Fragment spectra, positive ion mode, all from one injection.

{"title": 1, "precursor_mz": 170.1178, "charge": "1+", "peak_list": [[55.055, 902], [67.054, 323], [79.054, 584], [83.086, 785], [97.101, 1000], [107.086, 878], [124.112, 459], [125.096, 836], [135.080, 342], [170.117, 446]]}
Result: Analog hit: Azelaic acid | O=C(O)CCCCCCCC(=O)O | [M+H-H2O]+ | delta -0.9840 | +HN -O. Ion formula C9H16NO2+. Treat the relationship as a lead only. It comes off at 2.4 min.
Peak formulas, by exact mass: m/z 55.055 C4H7+ (loss of C5H9NO2) | m/z 67.054 C5H7+ (loss of C4H9NO2) | m/z 79.054 C6H7+ (loss of C3H9NO2) | m/z 83.086 C6H11+ (loss of C3H5NO2) | m/z 97.101 C7H13+ (loss of C2H3NO2) | m/z 107.086 C8H11+ (loss of CH5NO2) | m/z 124.112 C8H14N+ (loss of CH2O2) | m/z 125.096 C8H13O+ (loss of CH3NO) | m/z 135.080 C9H11O+ (loss of H2O + NH3) | m/z 170.117 C9H16NO2+ (precursor)

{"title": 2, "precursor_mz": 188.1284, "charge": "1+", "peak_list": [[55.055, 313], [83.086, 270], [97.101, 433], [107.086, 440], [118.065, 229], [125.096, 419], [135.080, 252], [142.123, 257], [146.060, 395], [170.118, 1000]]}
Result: Likely formula C9H17NO3 ([M+H]+, ion C9H18NO3+). It comes off at 2.5 min.
Possible structures for C9H17NO3 [M+H]+ (probability): 47% 9-amino-9-oxononanoic acid, NC(=O)CCCCCCCC(=O)O | 7% 8-amino-7-oxononanoic acid, CC(N)C(=O)CCCCCC(=O)O | 5% 8-amino-2-methyl-8-oxooctanoic acid, CC(CCCCCC(N)=O)C(=O)O | 41% other
Peak formulas, by exact mass: m/z 55.055 C4H7+ (loss of C5H11NO3) | m/z 83.086 C6H11+ (loss of C3H7NO3) | m/z 97.101 C7H13+ (loss of C2H5NO3) | m/z 107.086 C8H11+ (loss of CH7NO3) | m/z 118.065 C8H8N+ (loss of CH10O3) | m/z 125.096 C8H13O+ (loss of CH5NO2) | m/z 135.080 C9H11O+ (loss of 2 H2O + NH3) | m/z 142.123 C8H16NO+ (loss of CH2O2) | m/z 170.118 C9H16NO2+ (loss of H2O)

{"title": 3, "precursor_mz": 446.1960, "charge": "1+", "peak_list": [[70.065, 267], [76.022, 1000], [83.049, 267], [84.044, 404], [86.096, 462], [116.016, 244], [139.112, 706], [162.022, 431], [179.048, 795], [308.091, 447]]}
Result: Best ion formula, uncertain: C19H32N3O7S+. Class: Carboxylic acids and derivatives. It comes off at 2.5 min.
Possible structures (probability): 15% CCCCCCC=CC(=O)NC(CCC(=O)NC(CS)C(=O)NCC(=O)O)C(=O)O as [M+H]+ | 11% CCCCC=CC(CC=O)SCC(NC(=O)CCC(N)C(=O)O)C(=O)NCC(=O)O as [M+H]+ | 5% GSHNA, CCCCCC1OC(O)CC1SCC(NC(=O)CCC(N)C(=O)O)C(=O)NCC(=O)O as [M+H-H2O]+ | 4% 4-hydroxynonenal glutathione, CCCCCC(O)C(CC=O)SCC(NC(=O)CCC(N)C(=O)O)C(=O)NCC(=O)O as [M+H-H2O]+ | 65% other
Peak formulas, by exact mass: m/z 70.065 C4H8N+ | m/z 76.022 C2H6NS+ | m/z 83.049 C5H7O+ | m/z 84.044 C4H6NO+ | m/z 86.096 C5H12N+ | m/z 116.016 C4H6NOS+ | m/z 139.112 C9H15O+ | m/z 162.022 C5H8NO3S+ | m/z 308.091 C10H18N3O6S+ (loss of C9H14O)

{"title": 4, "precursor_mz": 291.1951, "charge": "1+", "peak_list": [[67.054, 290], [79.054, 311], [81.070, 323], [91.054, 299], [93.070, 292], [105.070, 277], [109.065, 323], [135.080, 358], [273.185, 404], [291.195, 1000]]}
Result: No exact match. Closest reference: FA 18:3;O2 ([M+H-H2O]+ 293.2111), shifted by -2.0157 (-H2). Ion formula C18H27O3+. Treat the relationship as a lead only. It comes off at 2.7 min.
Peak formulas, by exact mass: m/z 67.054 C5H7+ | m/z 79.054 C6H7+ | m/z 81.070 C6H9+ | m/z 91.054 C7H7+ | m/z 93.070 C7H9+ (loss of C11H18O3) | m/z 105.070 C8H9+ (loss of C10H18O3) | m/z 109.065 C7H9O+ (loss of C11H18O2) | m/z 135.080 C9H11O+ (loss of C9H16O2) | m/z 273.185 C18H25O2+ (loss of H2O) | m/z 291.195 C18H27O3+ (precursor)

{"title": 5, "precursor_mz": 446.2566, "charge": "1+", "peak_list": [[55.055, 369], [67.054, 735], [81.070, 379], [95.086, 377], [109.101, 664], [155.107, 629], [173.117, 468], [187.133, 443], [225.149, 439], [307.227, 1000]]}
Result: Best ion formula, uncertain: C22H40NO6S+. It comes off at 2.8 min.
Peak formulas, by exact mass: m/z 55.055 C4H7+ | m/z 67.054 C5H7+ | m/z 81.070 C6H9+ | m/z 95.086 C7H11+ | m/z 109.101 C8H13+ | m/z 155.107 C9H15O2+ | m/z 173.117 C9H17O3+ | m/z 187.133 C10H19O3+ | m/z 225.149 C13H21O3+ | m/z 307.227 C19H31O3+ (loss of C3H9NO3S)

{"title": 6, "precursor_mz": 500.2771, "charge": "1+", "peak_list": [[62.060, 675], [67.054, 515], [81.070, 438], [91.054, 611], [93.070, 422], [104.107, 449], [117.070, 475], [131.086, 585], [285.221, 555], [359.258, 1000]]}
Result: Ion formula C25H43NO7P+; adduct and structure open. It comes off at 2.8 min.
Peak formulas, by exact mass: m/z 62.060 C2H8NO+ | m/z 67.054 C5H7+ | m/z 81.070 C6H9+ | m/z 91.054 C7H7+ | m/z 93.070 C7H9+ | m/z 104.107 C5H14NO+ | m/z 117.070 C9H9+ | m/z 131.086 C10H11+ | m/z 285.221 C20H29O+ | m/z 359.258 C23H35O3+ (loss of C2H8NO4P)

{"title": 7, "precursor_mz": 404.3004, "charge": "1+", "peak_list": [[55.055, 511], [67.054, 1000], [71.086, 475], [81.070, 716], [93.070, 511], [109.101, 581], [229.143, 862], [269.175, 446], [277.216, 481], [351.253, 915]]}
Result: Likely formula C21H38O6 ([M+NH4]+, ion C21H42NO6+). It comes off at 2.8 min.
Peak formulas, by exact mass: m/z 55.055 C4H7+ | m/z 67.054 C5H7+ | m/z 71.086 C5H11+ | m/z 81.070 C6H9+ | m/z 93.070 C7H9+ | m/z 109.101 C8H13+ | m/z 229.143 C12H21O4+ (loss of C9H21NO2) | m/z 277.216 C18H29O2+ (loss of C3H13NO4) | m/z 351.253 C21H35O4+ (loss of 2 H2O + NH3)

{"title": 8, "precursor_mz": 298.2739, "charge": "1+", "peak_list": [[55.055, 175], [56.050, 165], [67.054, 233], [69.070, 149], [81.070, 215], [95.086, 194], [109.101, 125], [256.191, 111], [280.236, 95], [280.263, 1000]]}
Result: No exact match. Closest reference: SPB 17:1;O2 ([M+H]+ 286.2741), shifted by +12.0000 (+C). Formula C18H35NO2, [M+H]+. Treat the relationship as a lead only. It comes off at 2.8 min.
Peak formulas, by exact mass: m/z 55.055 C4H7+ | m/z 56.050 C3H6N+ | m/z 67.054 C5H7+ | m/z 69.070 C5H9+ | m/z 81.070 C6H9+ | m/z 95.086 C7H11+ | m/z 109.101 C8H13+ (loss of C10H23NO2) | m/z 280.263 C18H34NO+ (loss of H2O)

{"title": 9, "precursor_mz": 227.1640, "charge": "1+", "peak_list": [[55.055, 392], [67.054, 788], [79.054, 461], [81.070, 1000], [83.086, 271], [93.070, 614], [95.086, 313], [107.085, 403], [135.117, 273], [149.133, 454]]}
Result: Level 3: related to FA 18:3;O, with -C5H8 (-68.0626 Da). So [M+H]+ of C13H22O3. The scaffold is a hypothesis. It comes off at 2.8 min.
Peak formulas, by exact mass: m/z 55.055 C4H7+ (loss of C9H16O3) | m/z 67.054 C5H7+ (loss of C8H16O3) | m/z 79.054 C6H7+ (loss of C7H16O3) | m/z 81.070 C6H9+ (loss of C7H14O3) | m/z 83.086 C6H11+ (loss of C7H12O3) | m/z 93.070 C7H9+ (loss of C6H14O3) | m/z 95.086 C7H11+ (loss of C6H12O3) | m/z 107.085 C8H11+ (loss of C5H12O3) | m/z 135.117 C10H15+ (loss of C3H8O3) | m/z 149.133 C11H17+ (loss of C2H6O3)

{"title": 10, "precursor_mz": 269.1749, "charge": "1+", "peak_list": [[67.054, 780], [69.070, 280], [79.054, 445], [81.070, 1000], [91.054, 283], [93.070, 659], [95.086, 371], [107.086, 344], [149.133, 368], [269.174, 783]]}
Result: Ion formula C15H25O4+; adduct and structure open. Possibly an in-source product of scan 7. It comes off at 2.9 min.
Peak formulas, by exact mass: m/z 67.054 C5H7+ | m/z 69.070 C5H9+ | m/z 79.054 C6H7+ (loss of C9H18O4) | m/z 81.070 C6H9+ (loss of C9H16O4) | m/z 91.054 C7H7+ (loss of C8H18O4) | m/z 93.070 C7H9+ (loss of C8H16O4) | m/z 95.086 C7H11+ (loss of C8H14O4) | m/z 107.086 C8H11+ (loss of C7H14O4) | m/z 149.133 C11H17+ (loss of C4H8O4) | m/z 269.174 C15H25O4+ (precursor)

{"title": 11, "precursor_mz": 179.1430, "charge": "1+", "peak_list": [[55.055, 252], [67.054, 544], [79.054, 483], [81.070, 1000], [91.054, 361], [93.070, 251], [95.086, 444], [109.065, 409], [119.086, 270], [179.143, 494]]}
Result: Ion formula C12H19O+; adduct and structure open. It comes off at 3.1 min.
Peak formulas, by exact mass: m/z 55.055 C4H7+ (loss of C8H12O) | m/z 67.054 C5H7+ (loss of C7H12O) | m/z 79.054 C6H7+ (loss of C6H12O) | m/z 81.070 C6H9+ (loss of C6H10O) | m/z 91.054 C7H7+ (loss of C5H12O) | m/z 93.070 C7H9+ (loss of C5H10O) | m/z 95.086 C7H11+ (loss of C5H8O) | m/z 109.065 C7H9O+ (loss of C5H10) | m/z 119.086 C9H11+ (loss of C3H8O) | m/z 179.143 C12H19O+ (precursor)

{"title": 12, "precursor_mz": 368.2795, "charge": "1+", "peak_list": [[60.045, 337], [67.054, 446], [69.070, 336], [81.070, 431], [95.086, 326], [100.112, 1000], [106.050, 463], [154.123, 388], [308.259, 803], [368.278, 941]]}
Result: Ion formula C21H38NO4+; adduct and structure open. It comes off at 3.1 min.
Peak formulas, by exact mass: m/z 60.045 C2H6NO+ | m/z 67.054 C5H7+ | m/z 69.070 C5H9+ | m/z 81.070 C6H9+ | m/z 95.086 C7H11+ | m/z 100.112 C6H14N+ | m/z 106.050 C3H8NO3+ | m/z 154.123 C9H16NO+ | m/z 308.259 C19H34NO2+ (loss of C2H4O2) | m/z 368.278 C21H38NO4+ (precursor)

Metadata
Source: Mus musculus
Instrument: Q Exactive
Treatment: uninfected control
Method: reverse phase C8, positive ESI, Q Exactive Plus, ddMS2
Setting: 2.5 cm from anus
Material: large intestine tissue
Health: healthy
Time: 89 days post infection
Title: Mice GIMap Large-Intestine Positive
